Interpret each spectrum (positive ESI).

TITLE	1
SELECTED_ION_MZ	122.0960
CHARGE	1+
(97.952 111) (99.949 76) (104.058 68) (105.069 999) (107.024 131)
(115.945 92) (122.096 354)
Ion formula C8H12N+; adduct and structure open. tR 12.4 min.
Peaks: m/z 105.069 C8H9+ (NH3 lost); m/z 122.096 C8H12N+ precursor

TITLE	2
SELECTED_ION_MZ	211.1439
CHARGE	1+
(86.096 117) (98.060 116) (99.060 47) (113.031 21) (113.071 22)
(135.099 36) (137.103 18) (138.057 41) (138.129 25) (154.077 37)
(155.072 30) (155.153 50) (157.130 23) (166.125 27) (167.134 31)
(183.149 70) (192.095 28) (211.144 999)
Ion formula C11H19N2O2+; adduct and structure open. tR 8.1 min.
Possible structures for C11H18N2O2 [M+H]+ (probability): Cyclo(proline-leucine), CC(C)CC1NC(=O)C2CCCN2C1=O: 11%; CCCCC1NC(=O)C2CCCN2C1=O: 8%; something else: 81%
Peaks: m/z 86.096 C5H12N+; m/z 98.060 C5H8NO+; m/z 113.071 C5H9N2O+ (C6H10O lost); m/z 155.153 C9H19N2+ (C2O2 lost); m/z 183.149 C10H19N2O+ (CO lost); m/z 211.144 C11H19N2O2+ precursor

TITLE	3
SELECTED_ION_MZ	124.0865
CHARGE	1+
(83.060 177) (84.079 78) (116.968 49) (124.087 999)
Ion formula C6H10N3+; adduct and structure open. tR 7.3 min.
Peaks: m/z 83.060 C4H7N2+ (C2H3N lost); m/z 84.079 C5H10N+ (CN2 lost); m/z 124.087 C6H10N3+ precursor

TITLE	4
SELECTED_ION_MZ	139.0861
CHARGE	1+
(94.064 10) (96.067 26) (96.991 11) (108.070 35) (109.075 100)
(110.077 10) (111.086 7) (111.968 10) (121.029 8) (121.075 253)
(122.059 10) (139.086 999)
Ion formula C7H11N2O+; adduct and structure open. tR 13.0 min.
Peaks: m/z 94.064 C6H8N+ (CH3NO lost); m/z 109.075 C6H9N2+ (CH2O lost); m/z 121.075 C7H9N2+ (H2O lost); m/z 139.086 C7H11N2O+ precursor

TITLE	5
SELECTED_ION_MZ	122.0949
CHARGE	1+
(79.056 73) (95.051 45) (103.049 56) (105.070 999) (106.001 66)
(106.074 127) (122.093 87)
Ion formula C8H12N+; adduct and structure open. Likely class: Benzene and substituted derivatives. tR 11.5 min.
Peaks: m/z 79.056 C6H7+ (C2H5N lost); m/z 105.070 C8H9+ (NH3 lost)

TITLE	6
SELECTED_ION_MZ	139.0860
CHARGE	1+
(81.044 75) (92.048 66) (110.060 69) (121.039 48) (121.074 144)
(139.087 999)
Ion C7H11N2O+, likely [M+H]+ of C7H10N2O; structure open. tR 9.3 min.
Possible structures for C7H10N2O [M+H]+ (probability): 4-(1H-imidazol-2-yl)but-3-en-1-ol, OCCC=Cc1ncc[nH]1: 5%; (3-cyclopropyl-1H-pyrazol-5-yl)methanol, OCc1cc(C2CC2)n[nH]1: 3%; (2-cyclopropyl-1H-imidazol-5-yl)methanol, OCc1cnc(C2CC2)[nH]1: 3%; something else: 89%
Peaks: m/z 81.044 C4H5N2+ (C3H6O lost); m/z 92.048 C6H6N+ (CH5NO lost); m/z 110.060 C6H8NO+ (CH3N lost); m/z 121.074 C7H9N2+ (H2O lost); m/z 139.087 C7H11N2O+ precursor

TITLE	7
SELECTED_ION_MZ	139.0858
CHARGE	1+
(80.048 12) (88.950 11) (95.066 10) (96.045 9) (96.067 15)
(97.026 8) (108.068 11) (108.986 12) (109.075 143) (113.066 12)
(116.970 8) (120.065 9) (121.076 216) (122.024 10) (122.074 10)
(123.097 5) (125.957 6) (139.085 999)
Ion C7H11N2O+, likely [M+H]+ of C7H10N2O; structure open. tR 11.4 min.
Possible structures for C7H10N2O [M+H]+ (probability): 2-(3-methylpyrazin-2-yl)ethanol, Cc1nccnc1CCO: 15%; 2-(6-methylpyrazin-2-yl)ethanol, Cc1cncc(CCO)n1: 15%; 2-(5-methylpyrazin-2-yl)ethanol, Cc1cnc(CCO)cn1: 5%; 3-(2-methyl-1H-imidazol-5-yl)prop-2-en-1-ol, Cc1ncc(C=CCO)[nH]1: 3%; something else: 62%
Peaks: m/z 80.048 C5H6N+ (C2H5NO lost); m/z 96.045 C5H6NO+ (C2H5N lost); m/z 109.075 C6H9N2+ (CH2O lost); m/z 121.076 C7H9N2+ (H2O lost); m/z 139.085 C7H11N2O+ precursor

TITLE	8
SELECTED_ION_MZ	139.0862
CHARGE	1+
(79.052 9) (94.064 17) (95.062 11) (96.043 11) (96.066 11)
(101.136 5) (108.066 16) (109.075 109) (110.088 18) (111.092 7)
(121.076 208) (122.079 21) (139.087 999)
Ion C7H11N2O+, likely [M+H]+ of C7H10N2O; structure open. tR 11.4 min.
Possible structures for C7H10N2O [M+H]+ (probability): 2-(3-methylpyrazin-2-yl)ethanol, Cc1nccnc1CCO: 16%; 2-(6-methylpyrazin-2-yl)ethanol, Cc1cncc(CCO)n1: 16%; 2-(5-methylpyrazin-2-yl)ethanol, Cc1cnc(CCO)cn1: 5%; 3-(2-methyl-1H-imidazol-5-yl)prop-2-en-1-ol, Cc1ncc(C=CCO)[nH]1: 3%; something else: 60%
Peaks: m/z 79.052 C6H7+ (CH4N2O lost); m/z 94.064 C6H8N+ (CH3NO lost); m/z 96.043 C5H6NO+ (C2H5N lost); m/z 109.075 C6H9N2+ (CH2O lost); m/z 121.076 C7H9N2+ (H2O lost); m/z 139.087 C7H11N2O+ precursor

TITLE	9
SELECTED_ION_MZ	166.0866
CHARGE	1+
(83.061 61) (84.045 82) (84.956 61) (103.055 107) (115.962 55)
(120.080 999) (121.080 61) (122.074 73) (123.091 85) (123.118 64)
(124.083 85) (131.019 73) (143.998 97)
Ion C9H12NO2+, likely [M+H]+ of C9H11NO2; structure open. tR 6.8 min.
Possible structures for C9H11NO2 [M+H]+ (probability): Phenylalanine, NC(Cc1ccccc1)C(=O)O: 29%; something else: 71%
Peaks: m/z 84.045 C4H6NO+ (C5H6O lost); m/z 103.055 C8H7+ (CH5NO2 lost); m/z 120.080 C8H10N+ (CH2O2 lost)

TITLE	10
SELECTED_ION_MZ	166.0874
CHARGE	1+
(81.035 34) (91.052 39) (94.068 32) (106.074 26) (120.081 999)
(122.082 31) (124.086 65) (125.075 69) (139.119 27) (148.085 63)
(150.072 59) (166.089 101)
Ion C9H12NO2+, likely [M+H]+ of C9H11NO2; structure open. tR 8.4 min.
Possible structures for C9H11NO2 [M+H]+ (probability): Phenylalanine, NC(Cc1ccccc1)C(=O)O: 8%; Atrolactamide, CC(O)(C(N)=O)c1ccccc1: 3%; something else: 89%
Peaks: m/z 120.081 C8H10N+ (CH2O2 lost)

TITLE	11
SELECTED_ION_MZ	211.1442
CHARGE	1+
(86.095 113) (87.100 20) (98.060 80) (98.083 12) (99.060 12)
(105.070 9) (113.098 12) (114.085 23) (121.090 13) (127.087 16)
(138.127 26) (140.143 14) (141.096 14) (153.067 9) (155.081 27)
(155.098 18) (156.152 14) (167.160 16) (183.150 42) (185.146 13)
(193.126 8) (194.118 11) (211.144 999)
Ion formula C11H19N2O2+; adduct and structure open. Likely class: Carboxylic acids and derivatives. tR 11.8 min.
Possible structures for C11H18N2O2 [M+H]+ (probability): Cyclo(proline-leucine), CC(C)CC1NC(=O)C2CCCN2C1=O: 11%; CCCCC1NC(=O)C2CCCN2C1=O: 5%; something else: 84%
Peaks: m/z 86.095 C5H12N+; m/z 98.060 C5H8NO+; m/z 105.070 C8H9+; m/z 127.087 C6H11N2O+ (C5H8O lost); m/z 138.127 C9H16N+ (C2H3NO2 lost); m/z 140.143 C9H18N+ (C2HNO2 lost); m/z 153.067 C7H9N2O2+ (C4H10 lost); m/z 155.081 C7H11N2O2+ (C4H8 lost); m/z 183.150 C10H19N2O+ (CO lost); m/z 194.118 C11H16NO2+ (NH3 lost); m/z 211.144 C11H19N2O2+ precursor

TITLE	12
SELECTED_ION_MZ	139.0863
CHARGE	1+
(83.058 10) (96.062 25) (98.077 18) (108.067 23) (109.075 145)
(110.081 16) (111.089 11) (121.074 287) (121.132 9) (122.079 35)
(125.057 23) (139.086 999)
Ion C7H11N2O+, likely [M+H]+ of C7H10N2O; structure open. tR 13.0 min.
Possible structures for C7H10N2O [M+H]+ (probability): 2-(3-methylpyrazin-2-yl)ethanol, Cc1nccnc1CCO: 15%; 2-(6-methylpyrazin-2-yl)ethanol, Cc1cncc(CCO)n1: 15%; 2-(5-methylpyrazin-2-yl)ethanol, Cc1cnc(CCO)cn1: 5%; 3-(2-methyl-1H-imidazol-5-yl)prop-2-en-1-ol, Cc1ncc(C=CCO)[nH]1: 3%; something else: 62%
Peaks: m/z 109.075 C6H9N2+ (CH2O lost); m/z 121.074 C7H9N2+ (H2O lost); m/z 139.086 C7H11N2O+ precursor

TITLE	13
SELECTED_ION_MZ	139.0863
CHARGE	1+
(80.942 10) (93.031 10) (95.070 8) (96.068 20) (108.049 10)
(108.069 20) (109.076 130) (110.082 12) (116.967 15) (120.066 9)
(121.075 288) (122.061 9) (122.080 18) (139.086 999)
Ion formula C7H11N2O+; adduct and structure open. tR 10.9 min.
Peaks: m/z 109.076 C6H9N2+ (CH2O lost); m/z 121.075 C7H9N2+ (H2O lost); m/z 139.086 C7H11N2O+ precursor

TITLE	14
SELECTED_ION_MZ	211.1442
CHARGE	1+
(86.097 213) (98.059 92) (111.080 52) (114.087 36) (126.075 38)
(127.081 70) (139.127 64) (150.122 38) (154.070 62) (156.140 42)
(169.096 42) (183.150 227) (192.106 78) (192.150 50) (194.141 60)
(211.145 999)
Ion formula C11H19N2O2+; adduct and structure open. Likely class: Carboxylic acids and derivatives. tR 9.5 min.
Possible structures for C11H18N2O2 [M+H]+ (probability): Cyclo(proline-leucine), CC(C)CC1NC(=O)C2CCCN2C1=O: 26%; CCCCC1NC(=O)C2CCCN2C1=O: 4%; something else: 70%
Peaks: m/z 86.097 C5H12N+; m/z 98.059 C5H8NO+; m/z 111.080 C7H11O+; m/z 169.096 C8H13N2O2+ (C3H6 lost); m/z 183.150 C10H19N2O+ (CO lost); m/z 211.145 C11H19N2O2+ precursor

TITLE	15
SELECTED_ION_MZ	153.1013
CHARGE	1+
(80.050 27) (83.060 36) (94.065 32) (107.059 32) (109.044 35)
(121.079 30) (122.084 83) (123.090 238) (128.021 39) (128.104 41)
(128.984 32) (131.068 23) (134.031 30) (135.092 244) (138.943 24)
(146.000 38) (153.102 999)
Ion C8H13N2O+, likely [M+H]+ of C8H12N2O; structure open. tR 12.9 min.
Possible structures for C8H12N2O [M+H]+ (probability): 2-(3,6-dimethylpyrazin-2-yl)ethanol, Cc1cnc(C)c(CCO)n1: 30%; 2-(5,6-dimethylpyrazin-2-yl)ethanol, Cc1ncc(CCO)nc1C: 7%; Cc1cnc(CCO)c(C)n1 (in silico): 6%; something else: 57%
Peaks: m/z 80.050 C5H6N+ (C3H7NO lost); m/z 83.060 C4H7N2+ (C4H6O lost); m/z 94.065 C6H8N+ (C2H5NO lost); m/z 107.059 C6H7N2+ (C2H6O lost); m/z 123.090 C7H11N2+ (CH2O lost); m/z 135.092 C8H11N2+ (H2O lost); m/z 153.102 C8H13N2O+ precursor

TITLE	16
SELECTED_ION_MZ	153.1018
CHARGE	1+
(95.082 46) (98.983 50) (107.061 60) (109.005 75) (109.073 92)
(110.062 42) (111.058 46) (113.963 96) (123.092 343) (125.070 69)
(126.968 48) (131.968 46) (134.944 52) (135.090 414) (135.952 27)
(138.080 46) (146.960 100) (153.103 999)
Ion C8H13N2O+, likely [M+H]+ of C8H12N2O; structure open. tR 12.9 min.
Peaks: m/z 107.061 C6H7N2+ (C2H6O lost); m/z 123.092 C7H11N2+ (CH2O lost); m/z 125.070 C6H9N2O+ (C2H4 lost); m/z 135.090 C8H11N2+ (H2O lost); m/z 153.103 C8H13N2O+ precursor

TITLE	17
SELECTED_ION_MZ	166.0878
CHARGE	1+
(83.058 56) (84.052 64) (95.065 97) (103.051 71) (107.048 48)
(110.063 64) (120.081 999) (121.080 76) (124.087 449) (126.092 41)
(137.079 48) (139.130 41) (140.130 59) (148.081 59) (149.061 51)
Ion C9H12NO2+, likely [M+H]+ of C9H11NO2; structure open. tR 8.4 min.
Peaks: m/z 107.048 C7H7O+ (C2H5NO lost); m/z 120.081 C8H10N+ (CH2O2 lost)

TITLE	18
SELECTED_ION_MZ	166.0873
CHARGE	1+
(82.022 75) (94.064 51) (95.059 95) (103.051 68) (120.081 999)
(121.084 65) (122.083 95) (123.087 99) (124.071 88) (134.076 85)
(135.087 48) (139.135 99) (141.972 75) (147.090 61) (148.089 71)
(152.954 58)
Ion C9H12NO2+, likely [M+H]+ of C9H11NO2; structure open. tR 7.7 min.
Possible structures for C9H11NO2 [M+H]+ (probability): Phenylalanine, NC(Cc1ccccc1)C(=O)O: 13%; something else: 87%
Peaks: m/z 94.064 C6H8N+ (C3H4O2 lost); m/z 120.081 C8H10N+ (CH2O2 lost)

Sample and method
Organism: Klebsiella pneumoniae
Mass spectrometer: maXis 4G
Preparation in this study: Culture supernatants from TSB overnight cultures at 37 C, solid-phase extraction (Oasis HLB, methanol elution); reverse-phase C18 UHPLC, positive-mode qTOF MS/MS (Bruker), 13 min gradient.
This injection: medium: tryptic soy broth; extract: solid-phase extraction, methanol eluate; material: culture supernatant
Study: AMG Bloom Attack
Accession: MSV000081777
